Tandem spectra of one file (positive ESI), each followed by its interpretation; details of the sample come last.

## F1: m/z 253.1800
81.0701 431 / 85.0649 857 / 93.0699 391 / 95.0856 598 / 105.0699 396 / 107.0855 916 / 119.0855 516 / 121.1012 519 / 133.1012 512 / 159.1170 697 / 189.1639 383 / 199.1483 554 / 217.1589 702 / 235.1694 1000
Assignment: The ion is C15H25O3+. RT = 8.7 min.
Peaks:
- 235.1694 C15H23O2+ (H2O lost)
- 217.1589 C15H21O+ (2 H2O lost)
- 199.1483 C15H19+ (3 H2O lost)
- 189.1639 C14H21+ (CH2O2 + H2O lost)
- 159.1170 C12H15+ (C3H10O3 lost)
- 133.1012 C10H13+ (C5H12O3 lost)
- 119.0855 C9H11+ (C6H14O3 lost)
- 107.0855 C8H11+ (C7H14O3 lost)
- 105.0699 C8H9+ (C7H16O3 lost)
- 95.0856 C7H11+ (C8H14O3 lost)
- 93.0699 C7H9+ (C8H16O3 lost)
- 85.0649 C5H9O+ (C10H16O2 lost)
- 81.0701 C6H9+ (C9H16O3 lost)

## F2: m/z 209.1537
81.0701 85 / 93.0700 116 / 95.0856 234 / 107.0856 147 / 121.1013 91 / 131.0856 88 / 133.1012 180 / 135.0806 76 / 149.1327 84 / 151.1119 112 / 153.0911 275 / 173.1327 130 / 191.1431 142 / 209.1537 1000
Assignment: The ion is C13H21O2+. RT = 8.7 min.
Peaks:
- 209.1537 C13H21O2+ (precursor)
- 191.1431 C13H19O+ (H2O lost)
- 173.1327 C13H17+ (2 H2O lost)
- 153.0911 C9H13O2+ (C4H8 lost)
- 151.1119 C10H15O+ (C3H6O lost)
- 149.1327 C11H17+ (C2H4O2 lost)
- 135.0806 C9H11O+ (C4H10O lost)
- 133.1012 C10H13+ (C3H8O2 lost)
- 131.0856 C10H11+ (C3H10O2 lost)
- 107.0856 C8H11+ (C5H10O2 lost)
- 95.0856 C7H11+ (C6H10O2 lost)
- 93.0700 C7H9+ (C6H12O2 lost)
- 81.0701 C6H9+ (C7H12O2 lost)

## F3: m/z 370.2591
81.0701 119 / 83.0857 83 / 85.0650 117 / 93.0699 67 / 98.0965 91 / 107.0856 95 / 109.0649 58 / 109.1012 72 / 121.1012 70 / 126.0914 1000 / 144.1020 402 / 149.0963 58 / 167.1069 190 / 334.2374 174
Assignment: The ion is C20H36NO5+. RT = 8.7 min.
Peaks:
- 334.2374 C20H32NO3+ (2 H2O lost)
- 167.1069 C10H15O2+
- 149.0963 C10H13O+
- 144.1020 C7H14NO2+
- 126.0914 C7H12NO+
- 109.1012 C8H13+
- 109.0649 C7H9O+
- 107.0856 C8H11+
- 98.0965 C6H12N+
- 93.0699 C7H9+
- 85.0650 C5H9O+
- 83.0857 C6H11+
- 81.0701 C6H9+

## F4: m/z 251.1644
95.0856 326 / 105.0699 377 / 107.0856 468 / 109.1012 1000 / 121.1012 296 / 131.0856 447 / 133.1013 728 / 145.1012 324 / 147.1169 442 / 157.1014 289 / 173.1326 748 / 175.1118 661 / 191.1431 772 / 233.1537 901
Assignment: C15H23O3+; most likely C15H22O3 as [M+H]+. No structure assigned. RT = 8.7 min.
Peaks:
- 233.1537 C15H21O2+ (H2O lost)
- 191.1431 C13H19O+ (C2H4O2 lost)
- 175.1118 C12H15O+ (C3H8O2 lost)
- 173.1326 C13H17+ (C2H6O3 lost)
- 157.1014 C12H13+ (C3H10O3 lost)
- 147.1169 C11H15+ (C4H8O3 lost)
- 145.1012 C11H13+ (C4H10O3 lost)
- 133.1013 C10H13+ (C5H10O3 lost)
- 131.0856 C10H11+ (C5H12O3 lost)
- 109.1012 C8H13+ (C7H10O3 lost)
- 107.0856 C8H11+ (C7H12O3 lost)
- 105.0699 C8H9+ (C7H14O3 lost)
- 95.0856 C7H11+ (C8H12O3 lost)

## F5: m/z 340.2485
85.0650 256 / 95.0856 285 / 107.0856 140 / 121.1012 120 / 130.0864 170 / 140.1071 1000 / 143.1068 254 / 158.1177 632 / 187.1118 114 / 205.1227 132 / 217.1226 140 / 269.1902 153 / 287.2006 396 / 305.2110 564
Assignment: The ion is C19H34NO4+. RT = 8.8 min.
Peaks:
- 305.2110 C19H29O3+ (H2O + NH3 lost)
- 287.2006 C19H27O2+ (2 H2O + NH3 lost)
- 269.1902 C19H25O+ (H9NO3 lost)
- 187.1118 C13H15O+ (C6H19NO3 lost)
- 158.1177 C8H16NO2+ (C11H18O2 lost)
- 143.1068 C8H15O2+ (C11H19NO2 lost)
- 107.0856 C8H11+
- 95.0856 C7H11+
- 85.0650 C5H9O+

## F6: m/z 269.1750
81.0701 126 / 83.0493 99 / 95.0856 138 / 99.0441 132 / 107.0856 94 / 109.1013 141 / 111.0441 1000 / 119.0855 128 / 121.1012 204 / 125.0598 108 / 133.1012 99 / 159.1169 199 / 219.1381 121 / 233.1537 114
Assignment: The ion is C15H25O4+. RT = 8.8 min.
Peaks:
- 233.1537 C15H21O2+ (2 H2O lost)
- 219.1381 C14H19O2+ (CH6O2 lost)
- 159.1169 C12H15+ (C3H10O4 lost)
- 133.1012 C10H13+ (C5H12O4 lost)
- 125.0598 C7H9O2+ (C8H16O2 lost)
- 119.0855 C9H11+ (C6H14O4 lost)
- 111.0441 C6H7O2+ (C9H18O2 lost)
- 109.1013 C8H13+ (C7H12O4 lost)
- 107.0856 C8H11+ (C7H14O4 lost)
- 99.0441 C5H7O2+ (C10H18O2 lost)
- 95.0856 C7H11+ (C8H14O4 lost)
- 83.0493 C5H7O+ (C10H18O3 lost)
- 81.0701 C6H9+ (C9H16O4 lost)

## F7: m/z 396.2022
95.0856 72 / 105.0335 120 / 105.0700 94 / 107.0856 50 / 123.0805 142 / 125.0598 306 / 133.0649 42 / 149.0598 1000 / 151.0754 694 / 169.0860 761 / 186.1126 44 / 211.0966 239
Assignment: C20H30NO7+; most likely C20H26O7 as [M+NH4]+. No structure assigned. RT = 8.8 min.
Peaks:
- 211.0966 C11H15O4+ (C9H15NO3 lost)
- 186.1126 C9H16NO3+
- 169.0860 C9H13O3+
- 151.0754 C9H11O2+
- 149.0598 C9H9O2+
- 133.0649 C9H9O+
- 125.0598 C7H9O2+
- 123.0805 C8H11O+
- 107.0856 C8H11+
- 105.0700 C8H9+
- 105.0335 C7H5O+
- 95.0856 C7H11+

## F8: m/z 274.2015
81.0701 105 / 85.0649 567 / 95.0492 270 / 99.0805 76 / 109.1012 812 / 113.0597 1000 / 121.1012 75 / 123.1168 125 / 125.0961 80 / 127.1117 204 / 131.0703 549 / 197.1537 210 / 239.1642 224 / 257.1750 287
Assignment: The ion is C14H28NO4+. RT = 8.8 min.
Peaks:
- 257.1750 C14H25O4+ (NH3 lost)
- 239.1642 C14H23O3+ (H2O + NH3 lost)
- 197.1537 C12H21O2+ (C2H7NO2 lost)
- 131.0703 C6H11O3+ (C8H17NO lost)
- 127.1117 C8H15O+ (C6H13NO3 lost)
- 125.0961 C8H13O+ (C6H15NO3 lost)
- 123.1168 C9H15+ (C5H13NO4 lost)
- 113.0597 C6H9O2+ (C8H19NO2 lost)
- 109.1012 C8H13+ (C6H15NO4 lost)
- 99.0805 C6H11O+ (C8H17NO3 lost)
- 95.0492 C6H7O+ (C8H21NO3 lost)
- 85.0649 C5H9O+ (C9H19NO3 lost)
- 81.0701 C6H9+ (C8H19NO4 lost)

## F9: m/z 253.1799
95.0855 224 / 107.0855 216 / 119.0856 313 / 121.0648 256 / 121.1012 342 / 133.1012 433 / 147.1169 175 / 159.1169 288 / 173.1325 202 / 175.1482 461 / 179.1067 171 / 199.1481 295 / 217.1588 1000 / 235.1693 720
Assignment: The ion is C15H25O3+. RT = 8.8 min.
Peaks:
- 235.1693 C15H23O2+ (H2O lost)
- 217.1588 C15H21O+ (2 H2O lost)
- 199.1481 C15H19+ (3 H2O lost)
- 179.1067 C11H15O2+ (C4H10O lost)
- 175.1482 C13H19+ (C2H6O3 lost)
- 173.1325 C13H17+ (C2H8O3 lost)
- 159.1169 C12H15+ (C3H10O3 lost)
- 147.1169 C11H15+ (C4H10O3 lost)
- 133.1012 C10H13+ (C5H12O3 lost)
- 121.0648 C8H9O+ (C7H16O2 lost)
- 119.0856 C9H11+ (C6H14O3 lost)
- 107.0855 C8H11+ (C7H14O3 lost)
- 95.0855 C7H11+ (C8H14O3 lost)

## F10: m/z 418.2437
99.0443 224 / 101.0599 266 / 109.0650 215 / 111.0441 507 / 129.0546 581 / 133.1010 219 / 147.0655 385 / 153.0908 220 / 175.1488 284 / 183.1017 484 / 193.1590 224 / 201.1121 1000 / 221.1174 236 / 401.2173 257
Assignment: Best ion formula, uncertain: C20H36NO8+. RT = 8.8 min.
Peaks:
- 401.2173 C20H33O8+ (NH3 lost)
- 221.1174 C13H17O3+ (C7H19NO5 lost)
- 201.1121 C10H17O4+
- 193.1590 C13H21O+
- 183.1017 C10H15O3+
- 175.1488 C13H19+
- 153.0908 C9H13O2+
- 147.0655 C6H11O4+
- 133.1010 C10H13+
- 129.0546 C6H9O3+
- 111.0441 C6H7O2+
- 109.0650 C7H9O+
- 101.0599 C5H9O2+
- 99.0443 C5H7O2+

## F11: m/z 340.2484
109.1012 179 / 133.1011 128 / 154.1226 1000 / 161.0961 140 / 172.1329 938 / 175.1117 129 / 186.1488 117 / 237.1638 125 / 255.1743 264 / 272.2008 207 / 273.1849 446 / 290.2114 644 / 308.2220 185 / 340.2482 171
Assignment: The ion is C19H34NO4+. RT = 8.9 min.
Peaks:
- 340.2482 C19H34NO4+ (precursor)
- 308.2220 C18H30NO3+ (CH4O lost)
- 290.2114 C18H28NO2+ (CH6O2 lost)
- 273.1849 C18H25O2+ (CH9NO2 lost)
- 272.2008 C18H26NO+ (CH8O3 lost)
- 255.1743 C18H23O+ (CH11NO3 lost)
- 237.1638 C18H21+ (CH13NO4 lost)
- 186.1488 C10H20NO2+ (C9H14O2 lost)
- 175.1117 C12H15O+ (C7H19NO3 lost)
- 172.1329 C9H18NO2+ (C10H16O2 lost)
- 161.0961 C11H13O+ (C8H21NO3 lost)
- 154.1226 C9H16NO+ (C10H18O3 lost)
- 133.1011 C10H13+
- 109.1012 C8H13+

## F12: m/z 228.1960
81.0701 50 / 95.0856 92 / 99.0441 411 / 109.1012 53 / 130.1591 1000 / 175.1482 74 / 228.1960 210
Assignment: C13H26NO2+; most likely C13H25NO2 as [M+H]+. No structure assigned. RT = 8.9 min.
Ranked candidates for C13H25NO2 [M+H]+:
- N-octyl-4-oxopentanamide, CCCCCCCCNC(=O)CCC(C)=O, p=0.35
- other, p=0.65
Peaks:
- 228.1960 C13H26NO2+ (precursor)
- 175.1482 C13H19+ (2 H2O + NH3 lost)
- 130.1591 C8H20N+ (C5H6O2 lost)
- 109.1012 C8H13+ (C5H13NO2 lost)
- 99.0441 C5H7O2+ (C8H19N lost)
- 95.0856 C7H11+ (C6H15NO2 lost)
- 81.0701 C6H9+ (C7H17NO2 lost)

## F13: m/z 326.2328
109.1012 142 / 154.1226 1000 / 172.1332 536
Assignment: The ion is C18H32NO4+. RT = 8.9 min.
Peaks:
- 172.1332 C9H18NO2+ (C9H14O2 lost)
- 154.1226 C9H16NO+ (C9H16O3 lost)
- 109.1012 C8H13+

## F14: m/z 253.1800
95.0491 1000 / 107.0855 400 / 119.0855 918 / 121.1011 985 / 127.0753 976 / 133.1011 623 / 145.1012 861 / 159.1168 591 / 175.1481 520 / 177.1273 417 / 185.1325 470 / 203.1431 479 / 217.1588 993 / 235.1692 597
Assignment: The ion is C15H25O3+. RT = 8.9 min.
Peaks:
- 235.1692 C15H23O2+ (H2O lost)
- 217.1588 C15H21O+ (2 H2O lost)
- 203.1431 C14H19O+ (CH6O2 lost)
- 185.1325 C14H17+ (CH8O3 lost)
- 177.1273 C12H17O+ (C3H8O2 lost)
- 175.1481 C13H19+ (C2H6O3 lost)
- 159.1168 C12H15+ (C3H10O3 lost)
- 133.1011 C10H13+ (C5H12O3 lost)
- 127.0753 C7H11O2+ (C8H14O lost)
- 119.0855 C9H11+ (C6H14O3 lost)
- 107.0855 C8H11+ (C7H14O3 lost)
- 95.0491 C6H7O+ (C9H18O2 lost)

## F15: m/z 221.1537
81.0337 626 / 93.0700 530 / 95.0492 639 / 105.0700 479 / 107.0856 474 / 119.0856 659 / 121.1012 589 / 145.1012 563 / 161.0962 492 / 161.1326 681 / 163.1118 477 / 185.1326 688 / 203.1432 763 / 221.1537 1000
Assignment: The ion is C14H21O2+. RT = 8.9 min.
Peaks:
- 221.1537 C14H21O2+ (precursor)
- 203.1432 C14H19O+ (H2O lost)
- 185.1326 C14H17+ (2 H2O lost)
- 163.1118 C11H15O+ (C3H6O lost)
- 161.1326 C12H17+ (C2H4O2 lost)
- 161.0962 C11H13O+ (C3H8O lost)
- 145.1012 C11H13+ (C3H8O2 lost)
- 119.0856 C9H11+ (C5H10O2 lost)
- 107.0856 C8H11+ (C6H10O2 lost)
- 105.0700 C8H9+ (C6H12O2 lost)
- 95.0492 C6H7O+ (C8H14O lost)
- 93.0700 C7H9+ (C7H12O2 lost)
- 81.0337 C5H5O+ (C9H16O lost)

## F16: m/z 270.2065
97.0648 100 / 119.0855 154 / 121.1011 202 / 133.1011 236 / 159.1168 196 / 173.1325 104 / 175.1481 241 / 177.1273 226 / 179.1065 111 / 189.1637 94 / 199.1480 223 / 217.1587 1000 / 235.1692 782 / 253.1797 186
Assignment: C15H28NO3+; most likely C15H24O3 as [M+NH4]+. No structure assigned. RT = 8.9 min.
Peaks:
- 253.1797 C15H25O3+ (NH3 lost)
- 235.1692 C15H23O2+ (H2O + NH3 lost)
- 217.1587 C15H21O+ (2 H2O + NH3 lost)
- 199.1480 C15H19+ (H9NO3 lost)
- 189.1637 C14H21+ (CH7NO3 lost)
- 177.1273 C12H17O+ (C3H11NO2 lost)
- 175.1481 C13H19+ (C2H9NO3 lost)
- 173.1325 C13H17+ (C2H11NO3 lost)
- 159.1168 C12H15+ (C3H13NO3 lost)
- 133.1011 C10H13+ (C5H15NO3 lost)
- 119.0855 C9H11+ (C6H17NO3 lost)
- 97.0648 C6H9O+ (C9H19NO2 lost)

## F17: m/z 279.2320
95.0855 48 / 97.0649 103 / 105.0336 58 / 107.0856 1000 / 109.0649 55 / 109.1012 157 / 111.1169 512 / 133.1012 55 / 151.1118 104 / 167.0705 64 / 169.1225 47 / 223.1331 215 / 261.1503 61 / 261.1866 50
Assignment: The ion is C18H31O2+. RT = 9.0 min.
Peaks:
- 169.1225 C10H17O2+ (C8H14 lost)
- 151.1118 C10H15O+ (C8H16O lost)
- 133.1012 C10H13+ (C8H18O2 lost)
- 111.1169 C8H15+ (C10H16O2 lost)
- 109.1012 C8H13+ (C10H18O2 lost)
- 109.0649 C7H9O+ (C11H22O lost)
- 107.0856 C8H11+ (C10H20O2 lost)
- 105.0336 C7H5O+ (C11H26O lost)
- 97.0649 C6H9O+ (C12H22O lost)
- 95.0855 C7H11+ (C11H20O2 lost)

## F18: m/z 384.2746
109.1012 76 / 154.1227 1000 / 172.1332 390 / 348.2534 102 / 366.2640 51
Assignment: C21H38NO5+; most likely C21H37NO5 as [M+H]+. No structure assigned. RT = 9.0 min.
Ranked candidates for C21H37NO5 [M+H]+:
- O=C(O)CCCCCCCCCCC(=O)NCC1(CC(=O)O)CCCCC1 (in silico), p=0.19
- other, p=0.81
Peaks:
- 366.2640 C21H36NO4+ (H2O lost)
- 348.2534 C21H34NO3+ (2 H2O lost)
- 172.1332 C9H18NO2+
- 154.1227 C9H16NO+
- 109.1012 C8H13+

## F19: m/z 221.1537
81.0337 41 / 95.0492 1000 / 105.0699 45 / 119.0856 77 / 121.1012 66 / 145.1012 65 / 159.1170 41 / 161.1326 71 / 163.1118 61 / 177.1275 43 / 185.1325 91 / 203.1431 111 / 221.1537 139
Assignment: The ion is C14H21O2+. RT = 9.0 min.
Peaks:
- 221.1537 C14H21O2+ (precursor)
- 203.1431 C14H19O+ (H2O lost)
- 185.1325 C14H17+ (2 H2O lost)
- 177.1275 C12H17O+ (C2H4O lost)
- 163.1118 C11H15O+ (C3H6O lost)
- 161.1326 C12H17+ (C2H4O2 lost)
- 159.1170 C12H15+ (C2H6O2 lost)
- 145.1012 C11H13+ (C3H8O2 lost)
- 119.0856 C9H11+ (C5H10O2 lost)
- 105.0699 C8H9+ (C6H12O2 lost)
- 95.0492 C6H7O+ (C8H14O lost)
- 81.0337 C5H5O+ (C9H16O lost)

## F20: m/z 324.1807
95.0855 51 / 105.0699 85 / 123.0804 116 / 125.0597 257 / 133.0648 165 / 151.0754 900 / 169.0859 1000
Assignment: The ion is C17H26NO5+. RT = 9.0 min.
Peaks:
- 169.0859 C9H13O3+ (C8H13NO2 lost)
- 151.0754 C9H11O2+ (C8H15NO3 lost)
- 133.0648 C9H9O+ (C8H17NO4 lost)
- 125.0597 C7H9O2+ (C10H17NO3 lost)
- 123.0804 C8H11O+
- 105.0699 C8H9+
- 95.0855 C7H11+

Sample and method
Source given for the study: environmental samples
Mass spectrometer: Q Exactive
Study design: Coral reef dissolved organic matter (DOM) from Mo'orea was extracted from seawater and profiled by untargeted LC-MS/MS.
Setting: coral reef, Mo'orea
Material: seawater DOM (PPL extract)
Method: Q Exactive LC-MS/MS, PPL extract
Study: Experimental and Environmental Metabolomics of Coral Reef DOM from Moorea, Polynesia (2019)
